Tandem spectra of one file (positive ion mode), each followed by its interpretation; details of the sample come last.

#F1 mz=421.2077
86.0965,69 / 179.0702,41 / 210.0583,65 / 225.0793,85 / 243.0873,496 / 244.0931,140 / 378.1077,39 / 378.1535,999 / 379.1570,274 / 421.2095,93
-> Unassigned. Eluted at 185 s.

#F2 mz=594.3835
85.0285,176 <C4H5O2+> / 97.0284,240 <C5H5O2+> / 115.0391,152 <C5H7O3+> / 127.0391,276 <C6H7O3+> / 133.0497,125 <C5H9O4+> / 145.0496,107 <C6H9O4+> / 241.0705,221 <C11H13O6+> / 259.0808,999 <C11H15O7+> / 260.0842,134 / 283.2624,122 <C18H35O2+>
-> Likely formula C29H52O11 ([M+NH4]+, ion C29H56NO11+). Confidence 0.96. Eluted at 313 s.

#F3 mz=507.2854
70.0654,287 <C4H8N+> / 72.0810,323 <C4H10N+> / 84.0446,81 <C4H6NO+> / 86.0965,999 <C5H12N+> / 110.0713,96 <C5H8N3+> / 120.0809,360 <C8H10N+> / 136.0777,206 / 185.1650,119 <C10H21N2O+> / 199.1809,75 <C11H23N2O+> / 213.1598,89 <C11H21N2O2+>
-> Likely formula C25H38N4O7 ([M+H]+, ion C25H39N4O7+). Confidence 0.98. Eluted at 163 s.

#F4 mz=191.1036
72.0810,241 <C4H10N+> / 74.0603,999 <C3H8NO+> / 84.0444,178 <C4H6NO+> / 84.0808,166 <C5H10N+> / 102.0550,175 <C4H8NO2+ loss of C3H7NO2> / 120.0657,914 <C4H10NO3+ loss of C3H5NO> / 128.0194,158 / 130.0501,190 <C5H8NO3+ loss of C2H7NO> / 173.0919,166 <C7H13N2O3+ loss of H2O> / 186.9681,380
-> Likely formula C7H14N2O4 ([M+H]+, ion C7H15N2O4+). Confidence 0.99. Eluted at 21 s.
Structure candidates for C7H14N2O4 [M+H]+, most likely first: alanyl-threonine, CC(N)C(=O)NC(C(=O)O)C(C)O 34%; not listed 66%

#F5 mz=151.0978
83.0604,274 <C4H7N2+ loss of C3H4N2> / 88.0042,358 / 109.0761,583 <C6H9N2+ loss of CH2N2> / 110.0714,999 <C5H8N3+ loss of C2H3N> / 111.0793,762 / 111.0914,304 <C6H11N2+ loss of CN2> / 112.0873,355 <C5H10N3+ loss of C2HN> / 124.0871,364 <C6H10N3+ loss of HCN> / 134.0713,618 <C7H8N3+ loss of NH3> / 151.0977,992 <C7H11N4+ precursor>
-> The ion is C7H11N4+. Confidence 0.99. Eluted at 465 s.

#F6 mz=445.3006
70.0654,194 <C4H8N+> / 72.0810,324 <C4H10N+> / 86.0965,999 <C5H12N+> / 120.0809,95 <C8H10N+> / 173.1286,204 <C8H17N2O2+> / 187.1444,136 <C9H19N2O2+> / 201.1239,129 <C9H17N2O3+> / 215.1390,145 <C10H19N2O3+> / 230.0479,99 / 245.1854,91 <C12H25N2O3+>
-> Likely formula C21H40N4O6 ([M+H]+, ion C21H41N4O6+). Confidence 0.96. Eluted at 157 s.

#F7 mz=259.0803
69.0337,209 <C4H5O+> / 85.0285,542 <C4H5O2+> / 97.0284,999 <C5H5O2+> / 115.0390,233 <C5H7O3+> / 127.0391,292 <C6H7O3+> / 133.0497,247 <C5H9O4+> / 145.0497,279 <C6H9O4+> / 181.0498,132 <C9H9O4+ loss of C2H6O3> / 241.0704,340 <C11H13O6+ loss of H2O> / 259.0806,204 <C11H15O7+ precursor>
-> The ion is C11H15O7+. Confidence 0.99. Eluted at 314 s.

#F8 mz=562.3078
86.0965,284 / 133.1016,79 <C10H13+> / 229.1581,167 <C16H21O+> / 243.1782,90 <C14H27OS+> / 269.1896,76 <C19H25O+> / 393.2799,133 <C24H41O2S+> / 411.2894,396 / 412.2924,105 / 429.3001,999 <C24H45O4S+> / 430.3036,339
-> The ion is C27H48NO9S+. Confidence 0.92. Eluted at 226 s.

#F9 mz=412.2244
70.0654,155 <C4H8N+> / 72.0810,451 <C4H10N+> / 86.0965,171 <C5H12N+> / 120.0809,999 <C8H10N+> / 182.1178,141 <C10H16NO2+> / 219.1492,596 <C13H19N2O+> / 220.1525,88 / 247.1478,164 <C19H19+> / 288.1215,80 <C16H18NO4+> / 307.2007,87 <C17H27N2O3+>
-> Likely formula C23H29N3O4 ([M+H]+, ion C23H30N3O4+). Confidence 0.95. Eluted at 176 s.
Structure candidates for C23H29N3O4 [M+H]+, most likely first: Val-Phe-Phe, CC(C)C(N)C(=O)NC(Cc1ccccc1)C(=O)NC(Cc1ccccc1)C(=O)O 8%; Phe-Val-Phe, CC(C)C(NC(=O)C(N)Cc1ccccc1)C(=O)NC(Cc1ccccc1)C(=O)O 4%; not listed 88%

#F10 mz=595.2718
126.0221,999 <C2H8NO3S+> / 208.0641,169 <C7H14NO4S+> / 319.2418,162 / 337.2522,459 / 345.1786,130 / 355.2631,129 <C24H35O2+> / 462.2676,760 / 463.2708,223 / 480.2786,428 <C23H46NO5S2+> / 481.2794,159
-> The ion is C26H47N2O9S2+. This ion alone may not settle the call. Confidence 0.93. Eluted at 245 s.

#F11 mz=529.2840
97.1013,80 <C7H13+> / 109.1013,62 <C8H13+> / 145.1032,65 / 159.1169,75 <C12H15+> / 253.1951,62 <C19H25+> / 269.1895,75 <C19H25O+> / 395.2945,435 / 396.2982,142 / 413.3053,999 <C24H45O3S+> / 414.3087,313
-> The ion is C27H45O8S+. Likely class: Steroids and steroid derivatives. Confidence 0.96. Eluted at 269 s.

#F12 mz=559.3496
69.0338,120 <C4H5O+> / 85.0284,509 <C4H5O2+> / 97.0284,999 <C5H5O2+> / 115.0390,145 <C5H7O3+> / 127.0390,226 <C6H7O3+> / 145.0497,360 <C6H9O4+> / 181.0496,198 <C9H9O4+> / 241.0704,965 <C11H13O6+> / 242.0734,129 / 259.0807,687 <C11H15O7+>
-> The ion is C29H51O10+. Confidence 0.94. Eluted at 314 s.

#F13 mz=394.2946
60.0812,192 <C3H10N+> / 85.0285,972 <C4H5O2+> / 107.0492,999 <C7H7O+> / 153.0547,458 <C8H9O3+> / 165.0909,135 <C10H13O2+> / 183.0653,214 <C9H11O4+> / 195.0654,917 <C10H11O4+> / 289.1063,306 / 301.1061,783 / 394.2953,577 <C23H40NO4+ precursor>
-> The ion is C23H40NO4+. Confidence 1.00. Eluted at 296 s.

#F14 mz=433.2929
81.0700,482 <C6H9+> / 95.0855,492 <C7H11+> / 107.0856,490 <C8H11+> / 109.1012,487 <C8H13+> / 133.1031,443 / 245.1421,584 / 309.1223,670 / 379.2618,705 <C26H35O2+ loss of 3 H2O> / 397.2722,999 <C26H37O3+ loss of 2 H2O> / 415.2918,580
-> The ion is C26H41O5+. This ion alone may not settle the call. Confidence 0.94. Eluted at 256 s.

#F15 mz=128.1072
55.0548,86 <C4H7+ loss of C3H7NO> / 69.0702,221 <C5H9+ loss of C2H5NO> / 82.0653,314 <C5H8N+ loss of C2H6O> / 83.0865,79 <C6H11+ loss of CH3NO> / 84.0445,377 <C4H6NO+ loss of C3H8> / 84.0809,451 <C5H10N+ loss of C2H4O> / 86.0965,999 <C5H12N+ loss of C2H2O> / 97.0076,86 / 100.0757,65 <C5H10NO+ loss of C2H4> / 128.1088,149
-> The ion is C7H14NO+. Confidence 1.00. Eluted at 118 s.
Structure candidates, most likely first: 1-acetylpiperidine, CC(=O)N1CCCCC1 as [M+H]+ 18%; 3-Amino-5-methylhexanoic acid, CC(C)CC(N)CC(=O)O as [M+H-H2O]+ 4%; not listed 78%

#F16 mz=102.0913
56.9652,384 / 57.0703,527 <C4H9+ loss of CH3NO> / 60.0448,375 <C2H6NO+ loss of C3H6> / 74.0602,233 <C3H8NO+ loss of C2H4> / 79.0180,196 / 85.0285,184 / 85.0648,132 <C5H9O+ loss of NH3> / 88.0231,128 / 97.0076,89 / 102.0914,999 <C5H12NO+ precursor>
-> The ion is C5H12NO+. Confidence 1.00. Eluted at 63 s.

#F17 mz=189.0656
85.0292,48 <C4H5O2+> / 107.0502,47 <C7H7O+ loss of C3H2N2O> / 120.0819,25 / 131.0862,27 / 139.9839,58 / 145.1030,48 / 162.0549,999 <C9H8NO2+ loss of HCN> / 163.0602,74 / 167.9793,70 / 189.0661,304 <C10H9N2O2+ precursor>
-> Likely formula C10H8N2O2 ([M+H]+, ion C10H9N2O2+). Confidence 0.93. Eluted at 178 s.
Structure candidates for C10H8N2O2 [M+H]+, most likely first: 4-oxo-1H-quinoline-2-carboxamide, NC(=O)c1cc(=O)c2ccccc2[nH]1 9%; 8-hydroxyquinoline-2-carboxamide, NC(=O)c1ccc2cccc(O)c2n1 7%; not listed 84%

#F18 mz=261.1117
91.0543,108 <C7H7+> / 119.0493,93 <C8H7O+> / 123.0442,530 <C7H7O2+> / 123.0817,55 <C8H11O+> / 137.0600,673 <C8H9O2+> / 138.0650,73 / 139.0756,166 <C8H11O2+> / 151.0754,999 <C9H11O2+> / 152.0789,123 / 261.1116,382 <C15H17O4+ precursor>
-> The ion is C15H17O4+. Confidence 1.00. Eluted at 212 s.

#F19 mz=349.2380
81.0700,559 <C6H9+> / 95.0855,390 <C7H11+> / 135.1170,385 <C10H15+> / 147.1170,445 <C11H15+> / 149.1326,543 <C11H17+> / 161.1325,616 <C12H17+> / 285.1889,504 / 303.1956,456 <C19H27O3+ loss of C2H6O> / 313.2148,873 <C21H29O2+ loss of 2 H2O> / 331.2256,999 <C21H31O3+ loss of H2O>
-> The ion is C21H33O4+. Confidence 1.00. Eluted at 218 s.

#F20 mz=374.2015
72.0810,319 <C4H10N+> / 84.0444,134 <C4H6NO+> / 86.0964,999 <C5H12N+> / 129.1023,130 <C6H13N2O+> / 130.0500,145 <C5H8NO3+> / 134.0449,153 / 147.0765,239 <C5H11N2O3+> / 197.1288,124 <C10H17N2O2+> / 200.1395,115 <C9H18N3O2+> / 201.1238,116 <C9H17N2O3+>
-> Likely formula C15H27N5O6 ([M+H]+, ion C15H28N5O6+). Confidence 0.95. Eluted at 31 s.

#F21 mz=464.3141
59.0496,40 / 81.0699,62 <C6H9+> / 95.0855,59 <C7H11+> / 149.0962,999 <C10H13O+> / 150.0995,142 / 218.1574,101 / 292.2992,157 <C20H38N+> / 310.3096,88 <C20H40NO+> / 446.3028,45 <C25H45KNO3+ loss of H2O> / 464.3154,52 <C25H47KNO4+ precursor>
-> The ion is C25H47KNO4+. Likely class: Fatty Acyls. This ion alone may not settle the call. Confidence 0.94. Eluted at 320 s.

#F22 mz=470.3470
81.0700,334 <C6H9+> / 95.0855,331 <C7H11+> / 107.0855,356 <C8H11+> / 159.1190,333 / 355.2632,435 <C24H35O2+> / 356.2659,337 / 381.2787,983 <C26H37O2+ loss of H11NO4> / 399.2894,999 <C26H39O3+ loss of H9NO3> / 400.2929,340 / 417.3082,539
-> The ion is C26H48NO6+. Confidence 0.99. Eluted at 243 s.

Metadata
Sample origin: Mus musculus
Acquired on: Q-Exactive
Study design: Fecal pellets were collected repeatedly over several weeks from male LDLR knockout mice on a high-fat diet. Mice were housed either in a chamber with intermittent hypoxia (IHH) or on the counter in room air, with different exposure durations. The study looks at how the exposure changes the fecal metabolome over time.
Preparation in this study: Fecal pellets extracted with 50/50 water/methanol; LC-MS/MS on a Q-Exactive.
Genotype: LDLR knockout
Treatment: intermittent hypoxia (IHH)
Cage: 2
Time: collection 16
Extract: 50/50 water/methanol
Setting: In chamber
Medium: high-fat diet
Material: feces
Dose: 8 weeks
Latitude and longitude as deposited: 32.84 N, 117.26 W
Dataset: Mouse Fecal Metabolites
